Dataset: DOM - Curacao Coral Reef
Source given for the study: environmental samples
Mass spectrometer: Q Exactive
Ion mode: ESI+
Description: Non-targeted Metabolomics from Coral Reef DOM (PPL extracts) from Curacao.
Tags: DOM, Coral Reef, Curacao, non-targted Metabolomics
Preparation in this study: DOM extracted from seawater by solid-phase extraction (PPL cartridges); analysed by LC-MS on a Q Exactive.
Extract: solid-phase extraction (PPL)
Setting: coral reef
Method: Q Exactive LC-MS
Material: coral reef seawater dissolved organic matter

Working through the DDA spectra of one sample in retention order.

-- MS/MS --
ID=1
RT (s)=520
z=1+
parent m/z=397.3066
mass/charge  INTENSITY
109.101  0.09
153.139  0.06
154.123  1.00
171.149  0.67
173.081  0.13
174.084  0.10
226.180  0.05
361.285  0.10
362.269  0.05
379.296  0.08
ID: C22H41N2O4+; most likely C22H40N2O4 as [M+H]+. No structure assigned. (p = 0.84).
Candidates for C22H40N2O4 [M+H]+, with the chance of each: NC(=O)CC1(CNC(=O)CCCCCCCCCCCC(=O)O)CCCCC1 (in silico) (0.11); none of these (0.89)
Peaks: 379.296: C22H39N2O3+; 362.269: C22H36NO3+; 361.285: C22H37N2O2+; 226.180: C13H24NO2+; 173.081: C8H13O4+; 171.149: C9H19N2O+; 154.123: C9H16NO+; 153.139: C9H17N2+; 109.101: C8H13+

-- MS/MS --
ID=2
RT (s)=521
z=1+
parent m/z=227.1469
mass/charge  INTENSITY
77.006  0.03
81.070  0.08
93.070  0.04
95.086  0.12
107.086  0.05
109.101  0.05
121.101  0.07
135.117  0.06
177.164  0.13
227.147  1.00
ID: The ion is C13H23OS+. (p = 0.95).
Peaks: 227.147: precursor; 177.164: C13H21+; 135.117: C10H15+; 121.101: C9H13+; 109.101: C8H13+; 107.086: C8H11+; 95.086: C7H11+; 93.070: C7H9+; 81.070: C6H9+; 77.006: C2H5OS+

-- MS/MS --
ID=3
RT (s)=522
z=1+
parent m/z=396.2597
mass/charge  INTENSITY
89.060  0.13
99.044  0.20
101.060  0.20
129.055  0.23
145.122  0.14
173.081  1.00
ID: C18H38NO8+; most likely C18H34O8 as [M+NH4]+. No structure assigned. (p = 1.00).
Candidates for C18H34O8 [M+NH4]+, with the chance of each: CCCCOCCOCCOCCOCCOC(=O)CCCC(=O)OC (in silico) (0.19); none of these (0.81)
Peaks: 173.081: C8H13O4+; 145.122: C8H17O2+; 129.055: C6H9O3+; 101.060: C5H9O2+; 99.044: C5H7O2+; 89.060: C4H9O2+

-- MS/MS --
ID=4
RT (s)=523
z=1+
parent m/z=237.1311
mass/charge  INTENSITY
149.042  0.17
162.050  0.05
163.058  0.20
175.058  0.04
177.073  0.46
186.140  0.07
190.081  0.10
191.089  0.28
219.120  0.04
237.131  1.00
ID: The ion is C14H21OS+. (p = 0.99).
Peaks: 237.131: precursor; 219.120: C14H19S+; 191.089: C12H15S+; 190.081: C12H14S+•; 186.140: C14H18+•; 177.073: C11H13S+; 175.058: C11H11S+; 163.058: C10H11S+; 162.050: C10H10S+•; 149.042: C9H9S+

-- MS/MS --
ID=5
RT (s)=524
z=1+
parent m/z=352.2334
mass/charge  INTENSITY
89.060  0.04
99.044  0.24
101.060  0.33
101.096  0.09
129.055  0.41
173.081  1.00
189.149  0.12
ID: C16H34NO7+; most likely C16H30O7 as [M+NH4]+. No structure assigned. (p = 0.98).
Candidates for C16H30O7 [M+NH4]+, with the chance of each: CCCCOCCOCCOCCOC(=O)CCCC(=O)OC (in silico) (0.18); none of these (0.82)
Peaks: 189.149: C10H21O3+; 173.081: C8H13O4+; 129.055: C6H9O3+; 101.096: C6H13O+; 101.060: C5H9O2+; 99.044: C5H7O2+; 89.060: C4H9O2+

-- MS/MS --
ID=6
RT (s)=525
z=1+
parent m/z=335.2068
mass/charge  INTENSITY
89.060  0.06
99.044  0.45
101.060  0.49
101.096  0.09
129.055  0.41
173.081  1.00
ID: C16H31O7+; most likely C16H30O7 as [M+H]+. No structure assigned. (p = 0.99).
Candidates for C16H30O7 [M+H]+, with the chance of each: CCCCOCCOCCOCCOC(=O)CCCC(=O)OC (in silico) (0.15); none of these (0.85)
Peaks: 173.081: C8H13O4+; 129.055: C6H9O3+; 101.096: C6H13O+; 101.060: C5H9O2+; 99.044: C5H7O2+; 89.060: C4H9O2+

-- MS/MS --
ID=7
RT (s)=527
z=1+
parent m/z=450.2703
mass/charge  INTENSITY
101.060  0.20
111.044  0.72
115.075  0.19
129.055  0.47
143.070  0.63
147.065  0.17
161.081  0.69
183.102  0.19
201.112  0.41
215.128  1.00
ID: C21H40NO9+; most likely C21H36O9 as [M+NH4]+. No structure assigned. (p = 0.98).
Peaks: 215.128: C11H19O4+; 201.112: C10H17O4+; 183.102: C10H15O3+; 161.081: C7H13O4+; 147.065: C6H11O4+; 143.070: C7H11O3+; 129.055: C6H9O3+; 115.075: C6H11O2+; 111.044: C6H7O2+; 101.060: C5H9O2+

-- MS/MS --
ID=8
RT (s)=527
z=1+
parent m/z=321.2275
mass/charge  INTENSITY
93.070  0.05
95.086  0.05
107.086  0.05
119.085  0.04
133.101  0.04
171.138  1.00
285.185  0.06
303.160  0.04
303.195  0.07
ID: C16H33O6+; most likely C16H32O6 as [M+H]+. No structure assigned. (p = 0.98).
Candidates for C16H32O6 [M+H]+, with the chance of each: 2-[2-[2-(2-hydroxyethoxy)ethoxy]ethoxy]ethyl octanoate, CCCCCCCC(=O)OCCOCCOCCOCCO (0.24); none of these (0.76)
Peaks: 171.138: C10H19O2+; 133.101: C10H13+; 119.085: C9H11+; 107.086: C8H11+; 95.086: C7H11+; 93.070: C7H9+

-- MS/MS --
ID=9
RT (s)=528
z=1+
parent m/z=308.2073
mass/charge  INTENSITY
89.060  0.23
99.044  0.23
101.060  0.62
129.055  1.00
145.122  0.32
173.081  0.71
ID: C14H30NO6+; most likely C14H26O6 as [M+NH4]+. No structure assigned. (p = 0.99).
Candidates for C14H26O6 [M+NH4]+, with the chance of each: CCCCOCCOCCOC(=O)CCCC(=O)OC (in silico) (0.14); 6-[2-(2-butoxyethoxy)ethoxy]-6-oxohexanoic acid, CCCCOCCOCCOC(=O)CCCCC(=O)O (0.05); none of these (0.81)
Peaks: 145.122: C8H17O2+; 129.055: C6H9O3+; 101.060: C5H9O2+; 99.044: C5H7O2+; 89.060: C4H9O2+

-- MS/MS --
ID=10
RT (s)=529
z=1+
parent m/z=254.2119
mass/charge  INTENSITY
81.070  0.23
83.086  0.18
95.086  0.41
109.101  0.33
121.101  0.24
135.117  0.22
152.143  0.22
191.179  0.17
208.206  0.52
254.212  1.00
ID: The ion is C15H28NO2+. (p = 0.99).
Peaks: 254.212: precursor; 208.206: C14H26N+; 191.179: C14H23+; 152.143: C10H18N+; 135.117: C10H15+; 121.101: C9H13+; 109.101: C8H13+; 95.086: C7H11+; 83.086: C6H11+; 81.070: C6H9+

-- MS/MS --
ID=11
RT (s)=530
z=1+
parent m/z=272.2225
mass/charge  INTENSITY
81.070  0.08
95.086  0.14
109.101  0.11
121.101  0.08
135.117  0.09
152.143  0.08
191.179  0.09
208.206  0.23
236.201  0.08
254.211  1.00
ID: C15H30NO3+; most likely C15H29NO3 as [M+H]+. No structure assigned. (p = 0.98).
Candidates for C15H29NO3 [M+H]+, with the chance of each: 15-amino-15-oxopentadecanoic acid, NC(=O)CCCCCCCCCCCCCC(=O)O (in silico) (0.16); none of these (0.84)
Peaks: 254.211: C15H28NO2+; 236.201: C15H26NO+; 208.206: C14H26N+; 191.179: C14H23+; 152.143: C10H18N+; 135.117: C10H15+; 121.101: C9H13+; 109.101: C8H13+; 95.086: C7H11+; 81.070: C6H9+

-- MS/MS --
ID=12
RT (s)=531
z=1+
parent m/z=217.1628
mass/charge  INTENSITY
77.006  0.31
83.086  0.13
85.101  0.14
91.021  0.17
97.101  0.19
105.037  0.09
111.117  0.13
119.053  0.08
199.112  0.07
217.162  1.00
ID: C12H25OS+; most likely C12H24OS as [M+H]+. No structure assigned. (p = 0.91).
Peaks: 217.162: precursor; 119.053: C5H11OS+; 111.117: C8H15+; 105.037: C4H9OS+; 97.101: C7H13+; 91.021: C3H7OS+; 85.101: C6H13+; 83.086: C6H11+; 77.006: C2H5OS+

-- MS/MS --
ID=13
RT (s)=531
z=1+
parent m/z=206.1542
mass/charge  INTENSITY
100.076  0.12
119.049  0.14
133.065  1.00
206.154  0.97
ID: C13H20NO+; most likely C13H19NO as [M+H]+. No structure assigned. Likely class: Benzene and substituted derivatives. (p = 0.99).
Peaks: 206.154: precursor; 133.065: C9H9O+; 119.049: C8H7O+; 100.076: C5H10NO+

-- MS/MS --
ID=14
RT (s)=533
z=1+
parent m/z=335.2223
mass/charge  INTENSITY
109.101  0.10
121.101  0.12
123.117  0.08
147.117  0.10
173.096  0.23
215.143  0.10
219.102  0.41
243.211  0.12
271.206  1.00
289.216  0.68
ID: C20H31O4+; most likely C20H30O4 as [M+H]+. No structure assigned. (p = 0.87).
Peaks: 289.216: C19H29O2+; 271.206: C19H27O+; 243.211: C18H27+; 219.102: C13H15O3+; 215.143: C15H19O+; 173.096: C12H13O+; 147.117: C11H15+; 123.117: C9H15+; 121.101: C9H13+; 109.101: C8H13+

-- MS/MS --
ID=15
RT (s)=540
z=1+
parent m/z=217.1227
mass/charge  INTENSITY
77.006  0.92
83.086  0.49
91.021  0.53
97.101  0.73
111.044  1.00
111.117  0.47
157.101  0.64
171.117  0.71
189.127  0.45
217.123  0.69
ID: The ion is C14H17O2+. (p = 0.99).
Peaks: 217.123: precursor; 189.127: C13H17O+; 171.117: C13H15+; 157.101: C12H13+; 111.044: C6H7O2+; 97.101: C7H13+; 83.086: C6H11+

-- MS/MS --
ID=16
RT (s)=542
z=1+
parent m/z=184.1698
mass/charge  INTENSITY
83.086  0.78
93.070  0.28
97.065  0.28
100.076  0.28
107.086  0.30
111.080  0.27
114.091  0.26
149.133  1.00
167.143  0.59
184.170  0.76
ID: The ion is C11H22NO+. (p = 1.00).
Candidates for C11H23NO2 [M+H-H2O]+, with the chance of each: 3-hydroxyundecanamide, CCCCCCCCC(O)CC(N)=O (0.05); none of these (0.95)
Peaks: 184.170: precursor; 167.143: C11H19O+; 149.133: C11H17+; 114.091: C6H12NO+; 111.080: C7H11O+; 107.086: C8H11+; 100.076: C5H10NO+; 97.065: C6H9O+; 93.070: C7H9+; 83.086: C6H11+

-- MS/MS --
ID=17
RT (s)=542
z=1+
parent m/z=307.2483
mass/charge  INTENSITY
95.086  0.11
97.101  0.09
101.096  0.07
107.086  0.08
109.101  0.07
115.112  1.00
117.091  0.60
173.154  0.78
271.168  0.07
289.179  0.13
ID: C16H35O5+; most likely C16H34O5 as [M+H]+. No structure assigned. Likely class: Organooxygen compounds. (p = 0.97).
Candidates for C16H34O5 [M+H]+, with the chance of each: CCCCOCC(C)OCC(C)OCC(C)OCC(C)O (0.09); 2-[2-[2-(2-butoxypropoxy)propoxy]propoxy]propan-1-ol, CCCCOC(C)COC(C)COC(C)COC(C)CO (0.03); none of these (0.88)
Peaks: 173.154: C10H21O2+; 117.091: C6H13O2+; 115.112: C7H15O+; 109.101: C8H13+; 107.086: C8H11+; 101.096: C6H13O+; 97.101: C7H13+; 95.086: C7H11+

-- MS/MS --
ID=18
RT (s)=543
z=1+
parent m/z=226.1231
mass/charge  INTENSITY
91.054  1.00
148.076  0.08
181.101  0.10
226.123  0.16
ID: The ion is C15H16NO+. (p = 1.00).
Peaks: 226.123: precursor; 181.101: C14H13+; 148.076: C9H10NO+; 91.054: C7H7+

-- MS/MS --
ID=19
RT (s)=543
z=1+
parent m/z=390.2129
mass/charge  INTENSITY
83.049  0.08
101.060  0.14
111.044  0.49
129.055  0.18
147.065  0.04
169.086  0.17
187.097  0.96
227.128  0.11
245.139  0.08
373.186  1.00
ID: The ion is C18H32NO8+. Likely class: Carboxylic acids and derivatives. (p = 1.00).
Peaks: 373.186: C18H29O8+; 245.139: C12H21O5+; 227.128: C12H19O4+; 187.097: C9H15O4+; 169.086: C9H13O3+; 147.065: C6H11O4+; 129.055: C6H9O3+; 111.044: C6H7O2+; 101.060: C5H9O2+; 83.049: C5H7O+

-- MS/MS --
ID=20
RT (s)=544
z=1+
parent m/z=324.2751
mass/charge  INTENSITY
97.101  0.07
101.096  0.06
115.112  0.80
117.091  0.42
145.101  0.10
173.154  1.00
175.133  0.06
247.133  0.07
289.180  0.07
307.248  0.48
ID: C16H38NO5+; most likely C16H34O5 as [M+NH4]+. No structure assigned. Likely class: Organooxygen compounds. (p = 0.98).
Candidates for C16H34O5 [M+NH4]+, with the chance of each: CCCCOCC(C)OCC(C)OCC(C)OCC(C)O (0.45); 3-[3-[3-(3-butoxypropoxy)propoxy]propoxy]propan-1-ol, CCCCOCCCOCCCOCCCOCCCO (0.16); 2-[2-[2-(2-butoxypropoxy)propoxy]propoxy]propan-1-ol, CCCCOC(C)COC(C)COC(C)COC(C)CO (0.04); none of these (0.35)
Peaks: 307.248: C16H35O5+; 175.133: C9H19O3+; 173.154: C10H21O2+; 145.101: C11H13+; 117.091: C6H13O2+; 115.112: C7H15O+; 101.096: C6H13O+; 97.101: C7H13+

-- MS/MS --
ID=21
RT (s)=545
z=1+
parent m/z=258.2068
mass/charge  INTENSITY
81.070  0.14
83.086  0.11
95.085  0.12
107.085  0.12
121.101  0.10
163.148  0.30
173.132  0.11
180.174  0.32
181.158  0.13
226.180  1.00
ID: C14H28NO3+; most likely C14H27NO3 as [M+H]+. No structure assigned. Likely class: Fatty Acyls. (p = 0.99).
Candidates for C14H27NO3 [M+H]+, with the chance of each: COC(=O)CCCCCCCCCCCC(N)=O (in silico) (0.09); 14-amino-14-oxotetradecanoic acid, NC(=O)CCCCCCCCCCCCC(=O)O (in silico) (0.03); none of these (0.88)
Peaks: 226.180: C13H24NO2+; 181.158: C12H21O+; 180.174: C12H22N+; 173.132: C13H17+; 163.148: C12H19+; 121.101: C9H13+; 107.085: C8H11+; 95.085: C7H11+; 83.086: C6H11+; 81.070: C6H9+

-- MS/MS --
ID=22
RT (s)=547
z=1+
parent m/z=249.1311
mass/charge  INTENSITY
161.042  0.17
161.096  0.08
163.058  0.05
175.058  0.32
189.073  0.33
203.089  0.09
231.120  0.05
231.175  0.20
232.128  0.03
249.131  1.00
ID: The ion is C15H21OS+. (p = 0.91).
Peaks: 249.131: precursor; 232.128: C15H20S+•; 231.120: C15H19S+; 203.089: C13H15S+; 189.073: C12H13S+; 175.058: C11H11S+; 163.058: C10H11S+; 161.096: C11H13O+; 161.042: C10H9S+

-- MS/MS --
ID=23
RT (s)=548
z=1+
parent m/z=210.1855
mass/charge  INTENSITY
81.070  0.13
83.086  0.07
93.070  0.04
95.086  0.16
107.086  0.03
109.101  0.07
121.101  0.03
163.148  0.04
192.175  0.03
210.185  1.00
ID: The ion is C13H24NO+. (p = 1.00).
Peaks: 210.185: precursor; 192.175: C13H22N+; 163.148: C12H19+; 121.101: C9H13+; 109.101: C8H13+; 107.086: C8H11+; 95.086: C7H11+; 93.070: C7H9+; 83.086: C6H11+; 81.070: C6H9+

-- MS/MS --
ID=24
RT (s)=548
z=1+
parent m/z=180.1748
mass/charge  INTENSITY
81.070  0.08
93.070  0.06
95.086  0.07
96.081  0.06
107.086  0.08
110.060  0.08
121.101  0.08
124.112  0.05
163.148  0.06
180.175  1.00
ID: The ion is C12H22N+. May be an in-source fragment. (p = 0.99) May be an in-source fragment of 21.
Peaks: 180.175: precursor; 163.148: C12H19+; 124.112: C8H14N+; 121.101: C9H13+; 107.086: C8H11+; 96.081: C6H10N+; 95.086: C7H11+; 93.070: C7H9+; 81.070: C6H9+

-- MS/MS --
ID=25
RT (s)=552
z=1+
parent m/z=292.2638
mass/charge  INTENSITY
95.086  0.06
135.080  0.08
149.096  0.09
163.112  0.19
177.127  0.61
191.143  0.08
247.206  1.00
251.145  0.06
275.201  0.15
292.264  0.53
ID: The ion is C19H34NO+. Likely class: Benzene and substituted derivatives. (p = 1.00).
Peaks: 292.264: precursor; 247.206: C17H27O+; 191.143: C13H19O+; 177.127: C12H17O+; 163.112: C11H15O+; 149.096: C10H13O+; 135.080: C9H11O+; 95.086: C7H11+

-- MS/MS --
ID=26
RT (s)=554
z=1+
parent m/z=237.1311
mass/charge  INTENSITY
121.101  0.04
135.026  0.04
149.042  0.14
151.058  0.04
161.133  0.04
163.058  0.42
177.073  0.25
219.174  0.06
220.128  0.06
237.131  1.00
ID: The ion is C14H21OS+. (p = 0.97).
Peaks: 237.131: precursor; 220.128: C14H20S+•; 177.073: C11H13S+; 163.058: C10H11S+; 161.133: C12H17+; 151.058: C9H11S+; 149.042: C9H9S+; 135.026: C8H7S+; 121.101: C9H13+

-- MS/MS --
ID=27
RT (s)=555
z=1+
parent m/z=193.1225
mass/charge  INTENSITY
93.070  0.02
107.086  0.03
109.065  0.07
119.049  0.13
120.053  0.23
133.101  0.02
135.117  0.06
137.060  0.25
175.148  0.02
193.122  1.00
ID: The ion is C12H17O2+. (p = 1.00).
Peaks: 193.122: precursor; 137.060: C8H9O2+; 135.117: C10H15+; 133.101: C10H13+; 119.049: C8H7O+; 109.065: C7H9O+; 107.086: C8H11+; 93.070: C7H9+

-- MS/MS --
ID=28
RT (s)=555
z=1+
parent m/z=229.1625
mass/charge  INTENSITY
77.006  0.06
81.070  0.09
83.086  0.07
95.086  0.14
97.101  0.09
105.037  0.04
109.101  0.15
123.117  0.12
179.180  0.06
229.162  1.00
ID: C13H25OS+; most likely C13H24OS as [M+H]+. No structure assigned. (p = 0.92).
Peaks: 229.162: precursor; 179.180: C13H23+; 123.117: C9H15+; 109.101: C8H13+; 105.037: C4H9OS+; 97.101: C7H13+; 95.086: C7H11+; 83.086: C6H11+; 81.070: C6H9+; 77.006: C2H5OS+

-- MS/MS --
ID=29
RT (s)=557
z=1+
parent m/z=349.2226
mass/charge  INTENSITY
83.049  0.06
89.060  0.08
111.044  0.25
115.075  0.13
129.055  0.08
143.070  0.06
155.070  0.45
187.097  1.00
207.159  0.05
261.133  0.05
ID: C17H33O7+; most likely C17H32O7 as [M+H]+. No structure assigned. (p = 0.99).
Peaks: 261.133: C12H21O6+; 207.159: C10H23O4+; 187.097: C9H15O4+; 155.070: C8H11O3+; 143.070: C7H11O3+; 129.055: C6H9O3+; 115.075: C6H11O2+; 111.044: C6H7O2+; 89.060: C4H9O2+; 83.049: C5H7O+

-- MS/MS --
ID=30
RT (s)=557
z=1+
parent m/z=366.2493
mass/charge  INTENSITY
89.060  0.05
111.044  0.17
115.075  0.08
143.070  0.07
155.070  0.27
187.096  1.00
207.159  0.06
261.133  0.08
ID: C17H36NO7+; most likely C17H32O7 as [M+NH4]+. No structure assigned. (p = 0.99).
Candidates for C17H32O7 [M+NH4]+, with the chance of each: CCCCOCCOCCOCCOC(=O)CCCCC(=O)OC (in silico) (0.15); none of these (0.85)
Peaks: 207.159: C10H23O4+; 187.096: C9H15O4+; 155.070: C8H11O3+; 143.070: C7H11O3+; 115.075: C6H11O2+; 111.044: C6H7O2+; 89.060: C4H9O2+
